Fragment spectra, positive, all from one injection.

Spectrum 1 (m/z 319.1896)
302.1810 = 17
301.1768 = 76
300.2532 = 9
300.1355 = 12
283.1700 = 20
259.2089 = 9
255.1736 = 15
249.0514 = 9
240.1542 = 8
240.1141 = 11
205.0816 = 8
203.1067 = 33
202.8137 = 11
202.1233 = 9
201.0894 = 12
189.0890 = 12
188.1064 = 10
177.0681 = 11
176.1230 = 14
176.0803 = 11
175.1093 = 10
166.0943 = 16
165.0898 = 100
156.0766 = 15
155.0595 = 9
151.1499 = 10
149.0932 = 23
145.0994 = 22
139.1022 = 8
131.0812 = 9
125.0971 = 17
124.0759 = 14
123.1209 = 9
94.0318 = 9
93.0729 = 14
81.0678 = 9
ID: Composition C19H27O4+; not identified further. Confidence 0.96. Observed at 286 s.
Fragment ions: m/z 301.1768 C19H25O3+ loss of H2O; m/z 255.1736 C18H23O+ loss of CH2O2 + H2O; m/z 240.1141 C16H16O2+•; m/z 203.1067 C13H15O2+ loss of C6H12O2; m/z 201.0894 C13H13O2+ loss of C6H14O2; m/z 189.0890 C12H13O2+ loss of C7H14O2; m/z 165.0898 C10H13O2+ loss of C9H14O2; m/z 145.0994 C11H13+ loss of C8H14O4

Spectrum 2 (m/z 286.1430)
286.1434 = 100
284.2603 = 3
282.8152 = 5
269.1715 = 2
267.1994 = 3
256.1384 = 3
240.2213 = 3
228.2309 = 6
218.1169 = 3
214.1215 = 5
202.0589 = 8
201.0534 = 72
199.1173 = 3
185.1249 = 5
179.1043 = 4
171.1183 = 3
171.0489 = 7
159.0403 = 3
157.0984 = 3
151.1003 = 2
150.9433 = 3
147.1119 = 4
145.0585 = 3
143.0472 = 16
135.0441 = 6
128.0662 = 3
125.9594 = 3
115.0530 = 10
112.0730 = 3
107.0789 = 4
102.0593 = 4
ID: Composition C17H20NO3+; not identified further. Confidence 1.00. Observed at 305 s.
Fragment ions: m/z 286.1434 precursor; m/z 218.1169 C13H16NO2+ loss of C4H4O; m/z 214.1215 C14H16NO+ loss of C3H4O2; m/z 201.0534 C12H9O3+ loss of C5H11N; m/z 135.0441 C8H7O2+ loss of C9H13NO; m/z 115.0530 C9H7+ loss of C8H13NO3

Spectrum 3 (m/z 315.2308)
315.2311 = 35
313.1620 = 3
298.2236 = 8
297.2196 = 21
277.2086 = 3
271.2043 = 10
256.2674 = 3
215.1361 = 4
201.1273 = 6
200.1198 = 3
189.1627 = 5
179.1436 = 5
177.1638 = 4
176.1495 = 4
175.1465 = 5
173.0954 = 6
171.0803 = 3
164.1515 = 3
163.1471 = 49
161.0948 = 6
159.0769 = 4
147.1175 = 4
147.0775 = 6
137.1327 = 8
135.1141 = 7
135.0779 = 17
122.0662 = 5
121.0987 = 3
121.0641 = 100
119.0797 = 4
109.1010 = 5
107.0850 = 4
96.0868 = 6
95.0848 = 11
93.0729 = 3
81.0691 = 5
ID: C21H31O2+; most likely C21H30O2 as [M+H]+. No structure assigned. Confidence 0.97. Observed at 299 s.
Fragment ions: m/z 315.2311 precursor; m/z 297.2196 C21H29O+ loss of H2O; m/z 271.2043 C19H27O+ loss of C2H4O; m/z 201.1273 C14H17O+ loss of C7H14O; m/z 189.1627 C14H21+ loss of C7H10O2; m/z 175.1465 C13H19+ loss of C8H12O2; m/z 173.0954 C12H13O+ loss of C9H18O; m/z 163.1471 C12H19+ loss of C9H12O2; m/z 161.0948 C11H13O+ loss of C10H18O; m/z 137.1327 C10H17+ loss of C11H14O2; m/z 121.0641 C8H9O+ loss of C13H22O; m/z 109.1010 C8H13+; m/z 95.0848 C7H11+; m/z 81.0691 C6H9+
Structure candidates for C21H30O2 [M+H]+, most likely first: CC(O)C1CCC2C3CCC4=CC(=O)C=CC4(C)C3CCC12C (in silico) 0.11; CCC1(O)CCC2C3CCC4=CC(=O)C=CC4(C)C3CCC21C 0.06; not listed 0.83

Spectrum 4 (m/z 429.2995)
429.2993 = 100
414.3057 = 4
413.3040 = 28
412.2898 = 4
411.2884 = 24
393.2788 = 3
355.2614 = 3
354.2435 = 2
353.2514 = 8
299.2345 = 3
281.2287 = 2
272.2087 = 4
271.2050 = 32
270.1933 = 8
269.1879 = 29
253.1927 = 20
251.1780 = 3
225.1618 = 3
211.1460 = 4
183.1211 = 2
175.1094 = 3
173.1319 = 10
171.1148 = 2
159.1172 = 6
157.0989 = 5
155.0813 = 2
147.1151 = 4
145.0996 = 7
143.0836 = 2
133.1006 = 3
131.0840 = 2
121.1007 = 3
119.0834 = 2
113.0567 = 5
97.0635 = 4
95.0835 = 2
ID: Composition C27H41O4+; not identified further. Confidence 0.98. Observed at 367 s.
Fragment ions: m/z 429.2993 precursor; m/z 411.2884 C27H39O3+ loss of H2O; m/z 393.2788 C27H37O2+ loss of 2 H2O; m/z 355.2614 C24H35O2+ loss of C3H6O2; m/z 299.2345 C21H31O+ loss of C6H10O3; m/z 271.2050 C19H27O+ loss of C8H14O3; m/z 269.1879 C19H25O+ loss of C8H16O3; m/z 253.1927 C19H25+ loss of C8H16O4; m/z 251.1780 C19H23+ loss of C8H18O4; m/z 225.1618 C17H21+; m/z 211.1460 C16H19+; m/z 173.1319 C13H17+; m/z 171.1148 C13H15+; m/z 147.1151 C11H15+; m/z 145.0996 C11H13+; m/z 133.1006 C10H13+; m/z 131.0840 C10H11+; m/z 121.1007 C9H13+; m/z 97.0635 C6H9O+

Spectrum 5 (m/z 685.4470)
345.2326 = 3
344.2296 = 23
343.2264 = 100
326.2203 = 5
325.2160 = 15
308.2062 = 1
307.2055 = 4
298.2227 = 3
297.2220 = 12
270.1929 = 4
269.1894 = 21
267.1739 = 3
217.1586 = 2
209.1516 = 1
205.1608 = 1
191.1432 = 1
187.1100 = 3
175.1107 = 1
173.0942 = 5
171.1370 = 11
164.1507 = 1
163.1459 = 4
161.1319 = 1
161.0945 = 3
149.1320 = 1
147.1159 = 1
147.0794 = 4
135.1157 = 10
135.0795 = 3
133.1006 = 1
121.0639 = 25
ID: Composition C44H61O6+; not identified further. Confidence 0.93. Observed at 308 s.
Fragment ions: m/z 343.2264 C22H31O3+; m/z 325.2160 C22H29O2+; m/z 269.1894 C19H25O+; m/z 173.0942 C12H13O+; m/z 171.1370 C10H19O2+; m/z 135.1157 C10H15+; m/z 121.0639 C8H9O+

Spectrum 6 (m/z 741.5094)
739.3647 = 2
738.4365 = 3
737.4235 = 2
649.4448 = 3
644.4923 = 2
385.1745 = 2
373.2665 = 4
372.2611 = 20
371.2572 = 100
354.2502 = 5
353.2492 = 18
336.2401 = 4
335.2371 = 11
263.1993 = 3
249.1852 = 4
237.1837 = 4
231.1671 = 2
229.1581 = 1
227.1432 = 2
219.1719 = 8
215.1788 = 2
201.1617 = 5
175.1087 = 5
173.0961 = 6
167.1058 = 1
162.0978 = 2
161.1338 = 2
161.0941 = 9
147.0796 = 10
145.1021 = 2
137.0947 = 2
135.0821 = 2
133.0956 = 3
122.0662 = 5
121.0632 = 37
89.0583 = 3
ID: Composition C48H69O6+; not identified further. Class: Steroids and steroid derivatives. Confidence 0.99. Observed at 346 s.
Fragment ions: m/z 371.2572 C24H35O3+; m/z 335.2371 C24H31O+; m/z 237.1837 C15H25O2+; m/z 219.1719 C15H23O+; m/z 201.1617 C15H21+; m/z 173.0961 C12H13O+; m/z 147.0796 C10H11O+; m/z 121.0632 C8H9O+

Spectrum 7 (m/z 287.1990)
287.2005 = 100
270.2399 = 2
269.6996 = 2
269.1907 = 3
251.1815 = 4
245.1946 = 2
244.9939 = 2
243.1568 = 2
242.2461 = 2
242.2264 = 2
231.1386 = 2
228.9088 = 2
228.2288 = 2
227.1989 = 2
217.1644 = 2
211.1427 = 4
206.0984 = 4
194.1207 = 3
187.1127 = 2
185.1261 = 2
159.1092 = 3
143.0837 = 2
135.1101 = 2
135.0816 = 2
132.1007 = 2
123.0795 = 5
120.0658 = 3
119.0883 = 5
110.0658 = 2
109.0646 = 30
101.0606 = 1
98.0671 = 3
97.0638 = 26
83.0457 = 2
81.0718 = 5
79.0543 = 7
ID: Composition C19H27O2+; not identified further. Class: Steroids and steroid derivatives. Confidence 0.97. Observed at 292 s.
Fragment ions: m/z 287.2005 precursor; m/z 143.0837 C11H11+ loss of C8H16O2; m/z 123.0795 C8H11O+ loss of C11H16O; m/z 109.0646 C7H9O+ loss of C12H18O; m/z 97.0638 C6H9O+ loss of C13H18O; m/z 79.0543 C6H7+
Structure candidates for C19H26O2 [M+H]+, most likely first: 4-Androstene-3,17-dione, CC12CCC3C(CCC4=CC(=O)CCC43C)C1CCC2=O 0.26; CC1C(=O)CCC2C1CC1C2CCC2=CC(=O)CCC21C 0.13; CC12CCC3C(=C1CCC2O)CCC1=CC(=O)CCC13C 0.05; CC12CCCC1C1CCC3=CC(=O)CCC3(C)C1CC2=O 0.03; CC12CCC(=O)C=C1CCC1C3CCCC(=O)C3CCC12 0.03; not listed 0.50

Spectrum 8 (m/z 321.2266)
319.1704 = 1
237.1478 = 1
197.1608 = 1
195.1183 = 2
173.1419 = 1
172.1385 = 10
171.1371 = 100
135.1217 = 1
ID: C16H33O6+; most likely C16H32O6 as [M+H]+. No structure assigned. Confidence 1.00. Observed at 298 s.
Fragment ions: m/z 171.1371 C10H19O2+ loss of C6H14O4
Structure candidates for C16H32O6 [M+H]+, most likely first: 2-[2-[2-(2-hydroxyethoxy)ethoxy]ethoxy]ethyl octanoate, CCCCCCCC(=O)OCCOCCOCCOCCO 0.46; not listed 0.54

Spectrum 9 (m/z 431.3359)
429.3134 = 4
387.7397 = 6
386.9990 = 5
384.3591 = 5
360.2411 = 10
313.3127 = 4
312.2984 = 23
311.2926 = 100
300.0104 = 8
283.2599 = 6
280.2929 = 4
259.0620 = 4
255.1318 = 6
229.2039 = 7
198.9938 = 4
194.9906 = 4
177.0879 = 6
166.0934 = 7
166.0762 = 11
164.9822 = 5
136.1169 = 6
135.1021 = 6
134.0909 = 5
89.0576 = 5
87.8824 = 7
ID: Composition C24H47O6+; not identified further. Confidence 0.95. Observed at 484 s.
Fragment ions: m/z 311.2926 C20H39O2+ loss of C4H8O4; m/z 283.2599 C18H35O2+ loss of C6H12O4

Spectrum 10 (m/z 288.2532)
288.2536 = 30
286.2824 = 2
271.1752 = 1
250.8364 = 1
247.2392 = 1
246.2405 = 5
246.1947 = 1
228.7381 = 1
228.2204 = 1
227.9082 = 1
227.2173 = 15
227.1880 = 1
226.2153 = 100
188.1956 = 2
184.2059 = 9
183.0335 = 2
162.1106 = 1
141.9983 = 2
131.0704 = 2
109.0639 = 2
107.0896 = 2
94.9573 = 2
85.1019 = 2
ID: C16H34NO3+; most likely C16H33NO3 as [M+H]+. No structure assigned. Confidence 0.97. Observed at 325 s.
Fragment ions: m/z 288.2536 precursor; m/z 246.2405 C14H32NO2+ loss of C2H2O; m/z 226.2153 C14H28NO+ loss of C2H6O2; m/z 184.2059 C12H26N+ loss of C4H8O3

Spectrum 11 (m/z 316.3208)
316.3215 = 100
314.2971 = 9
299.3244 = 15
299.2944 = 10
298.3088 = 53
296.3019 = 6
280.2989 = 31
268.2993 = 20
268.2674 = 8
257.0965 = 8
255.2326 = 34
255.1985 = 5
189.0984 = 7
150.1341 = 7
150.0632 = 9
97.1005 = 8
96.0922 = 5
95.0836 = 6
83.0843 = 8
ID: Composition C19H42NO2+; not identified further. Confidence 0.95. Observed at 426 s.
Fragment ions: m/z 316.3215 precursor; m/z 299.2944 C19H39O2+ loss of NH3; m/z 298.3088 C19H40NO+ loss of H2O; m/z 280.2989 C19H38N+ loss of 2 H2O; m/z 268.2993 C18H38N+ loss of CH4O2; m/z 97.1005 C7H13+; m/z 83.0843 C6H11+

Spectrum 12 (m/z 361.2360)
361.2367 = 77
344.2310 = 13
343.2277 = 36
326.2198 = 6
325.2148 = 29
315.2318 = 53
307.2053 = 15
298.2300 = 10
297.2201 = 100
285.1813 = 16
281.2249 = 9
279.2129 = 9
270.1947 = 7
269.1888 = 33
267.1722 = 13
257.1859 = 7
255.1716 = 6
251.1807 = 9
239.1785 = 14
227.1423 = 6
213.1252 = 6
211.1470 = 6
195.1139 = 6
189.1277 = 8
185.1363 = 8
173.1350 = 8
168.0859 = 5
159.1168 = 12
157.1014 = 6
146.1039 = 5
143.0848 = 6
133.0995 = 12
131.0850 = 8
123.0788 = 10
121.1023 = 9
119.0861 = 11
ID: Composition C22H33O4+; not identified further. Confidence 0.96. Observed at 282 s.
Fragment ions: m/z 361.2367 precursor; m/z 325.2148 C22H29O2+ loss of 2 H2O; m/z 315.2318 C21H31O2+ loss of CH2O2; m/z 307.2053 C22H27O+ loss of 3 H2O; m/z 297.2201 C21H29O+ loss of CH2O2 + H2O; m/z 281.2249 C21H29+ loss of CH4O4; m/z 269.1888 C19H25O+ loss of C3H8O3; m/z 267.1722 C19H23O+ loss of C3H10O3; m/z 255.1716 C18H23O+ loss of C4H10O3; m/z 239.1785 C18H23+ loss of C4H10O4; m/z 227.1423 C16H19O+ loss of C6H14O3; m/z 213.1252 C15H17O+ loss of C7H16O3; m/z 211.1470 C16H19+ loss of C6H14O4; m/z 159.1168 C12H15+; m/z 143.0848 C11H11+; m/z 133.0995 C10H13+; m/z 131.0850 C10H11+; m/z 123.0788 C8H11O+

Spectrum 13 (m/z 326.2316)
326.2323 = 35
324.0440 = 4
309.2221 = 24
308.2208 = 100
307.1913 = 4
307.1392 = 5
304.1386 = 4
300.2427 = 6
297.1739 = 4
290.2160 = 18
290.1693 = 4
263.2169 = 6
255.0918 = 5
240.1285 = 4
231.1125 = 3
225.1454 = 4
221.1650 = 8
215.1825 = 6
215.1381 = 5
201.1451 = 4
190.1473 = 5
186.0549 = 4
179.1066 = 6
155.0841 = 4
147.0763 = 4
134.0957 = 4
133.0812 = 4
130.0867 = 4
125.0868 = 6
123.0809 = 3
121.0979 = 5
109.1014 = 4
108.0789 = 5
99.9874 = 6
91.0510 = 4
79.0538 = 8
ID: Composition C18H32NO4+; not identified further. Confidence 0.96. Observed at 274 s.
Fragment ions: m/z 326.2323 precursor; m/z 308.2208 C18H30NO3+ loss of H2O; m/z 179.1066 C11H15O2+ loss of C7H17NO2; m/z 155.0841 C12H11+ loss of C6H21NO4; m/z 134.0957 C9H12N+ loss of C9H20O4; m/z 109.1014 C8H13+; m/z 79.0538 C6H7+

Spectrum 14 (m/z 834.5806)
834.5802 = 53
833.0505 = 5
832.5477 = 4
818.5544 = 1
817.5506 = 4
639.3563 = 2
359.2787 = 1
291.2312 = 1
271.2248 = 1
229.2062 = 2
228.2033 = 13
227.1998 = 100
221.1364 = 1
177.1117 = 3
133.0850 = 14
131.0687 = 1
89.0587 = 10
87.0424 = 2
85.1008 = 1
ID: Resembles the [M+NH4]+ spectrum of *OCC(COP(=O)(O)OCC(CO)O*)O* with * = 3 chains, 42:2 in total (m/z 890.6481); the precursor differs by -C4H8. (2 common, 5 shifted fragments) Likely C44H81O11P, observed as [M+NH4]+. The scaffold is a hypothesis. Observed at 376 s.
Fragment ions: m/z 834.5802 precursor; m/z 359.2787 C20H39O5+; m/z 271.2248 C16H31O3+; m/z 227.1998 C14H27O2+

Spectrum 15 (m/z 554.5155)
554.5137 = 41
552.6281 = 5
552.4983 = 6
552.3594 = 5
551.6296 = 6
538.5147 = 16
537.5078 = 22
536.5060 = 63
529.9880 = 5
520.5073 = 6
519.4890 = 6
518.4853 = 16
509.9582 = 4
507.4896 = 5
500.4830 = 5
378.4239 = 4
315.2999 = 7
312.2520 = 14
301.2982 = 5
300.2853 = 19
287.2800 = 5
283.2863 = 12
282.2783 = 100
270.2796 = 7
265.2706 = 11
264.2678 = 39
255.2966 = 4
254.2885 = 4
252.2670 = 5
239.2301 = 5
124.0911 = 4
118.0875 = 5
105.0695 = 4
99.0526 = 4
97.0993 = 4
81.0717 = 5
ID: C34H68NO4+; most likely C34H67NO4 as [M+H]+. No structure assigned. Confidence 0.93. Observed at 572 s.
Fragment ions: m/z 554.5137 precursor; m/z 312.2520 C18H34NO3+; m/z 282.2783 C18H36NO+; m/z 264.2678 C18H34N+; m/z 252.2670 C17H34N+; m/z 105.0695 C8H9+

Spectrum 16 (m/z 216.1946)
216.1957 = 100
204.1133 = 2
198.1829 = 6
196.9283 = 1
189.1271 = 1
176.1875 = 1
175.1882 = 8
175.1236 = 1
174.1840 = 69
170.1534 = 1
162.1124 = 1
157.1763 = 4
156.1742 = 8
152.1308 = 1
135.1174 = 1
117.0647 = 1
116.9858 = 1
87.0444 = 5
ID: C12H26NO2+; most likely C12H25NO2 as [M+H]+. No structure assigned. Confidence 0.98. Observed at 276 s.
Fragment ions: m/z 216.1957 precursor; m/z 198.1829 C12H24NO+ loss of H2O; m/z 174.1840 C10H24NO+ loss of C2H2O; m/z 156.1742 C10H22N+ loss of C2H4O2; m/z 87.0444 C4H7O2+ loss of C8H19N
Structure candidates for C12H25NO2 [M+H]+, most likely first: CCCCCCCCN(CCO)C(C)=O (in silico) 0.20; not listed 0.80

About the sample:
Source: Homo sapiens
Acquired on: maXis impact HD
Method: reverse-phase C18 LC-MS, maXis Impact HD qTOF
Material: stool (fecal swab)
Extract: 90% ethanol-water
Dataset: American Gut Phase 1 - Metabolomics
